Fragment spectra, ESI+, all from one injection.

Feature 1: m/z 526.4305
large: 89.060; 133.086
medium: 327.201 [C14H31O8+]; 177.113
small: 87.044; 71.086; 239.148; 221.137; 90.977
Interpretation: Likely formula C27H56O8 ([M+NH4]+, ion C27H60NO8+). Class: Organooxygen compounds. tR 7.2 min.
Candidates for C27H56O8 [M+NH4]+, with the chance of each: CCCCCCCCCCCCCOCCOCCOCCOCCOCCOCCOCCO 0.19 | CCCCCCCCCCCC(C)OCCOCCOCCOCCOCCOCCOCCO (in silico) 0.10 | not listed 0.71

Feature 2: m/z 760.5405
large: 103.039 [C4H7O3+]; 89.060 [C4H9O2+]
medium: 57.070 [C4H9+]; 391.328; 71.086 [C5H11+]; 133.086 [C6H13O3+]; 85.101 [C6H13+]; 87.044 [C4H7O2+]; 59.050 [C3H7O+]; 103.075 [C5H11O2+]; 131.070 [C6H11O3+]
small: 177.112 [C8H17O4+]; 73.065 [C4H9O+]; 117.091 [C6H13O2+]
Interpretation: Ion formula C37H78NO14+; adduct and structure open. Class: Carboxylic acids and derivatives. tR 7.2 min.

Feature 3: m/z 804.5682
large: 103.039 [C4H7O3+]; 89.060 [C4H9O2+]
medium: 71.086 [C5H11+]; 57.070 [C4H9+]; 133.086 [C6H13O3+]; 85.101 [C6H13+]; 87.044 [C4H7O2+]; 147.065 [C6H11O4+]
small: 332.272; 117.091 [C6H13O2+]; 347.056; 125.034; 245.829; 73.065 [C4H9O+]
Interpretation: Likely formula C39H78O15 ([M+NH4]+, ion C39H82NO15+). Class: Carboxylic acids and derivatives. tR 7.2 min.
Candidates for C39H78O15 [M+NH4]+, with the chance of each: CCCCCCCCCCCCCOCCOCCOCCOCCOCCOCCOCCOCCOCCOCCOCCOCCOCC(=O)O 0.44 | CCCCCCCCCCCCCOC(=O)COCCOCCOCCOCCOCCOCCOCCOCCOCCOCCOCCOCCO (in silico) 0.03 | CCCCCCCCCCCCOCCOCCOCCOCCOCCOCCOCCOCCOCCOCCOCCOCCOCC(=O)OC 0.03 | not listed 0.50

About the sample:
Species: Homo sapiens
Instrument: Q Exactive
Preparation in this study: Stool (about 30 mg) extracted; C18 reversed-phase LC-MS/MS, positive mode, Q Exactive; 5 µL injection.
Sample: material: feces; method: C18 reversed-phase, positive mode, Q Exactive; clinical group: inflammatory bowel disease
Data set: SEED - Hyperbaric
MassIVE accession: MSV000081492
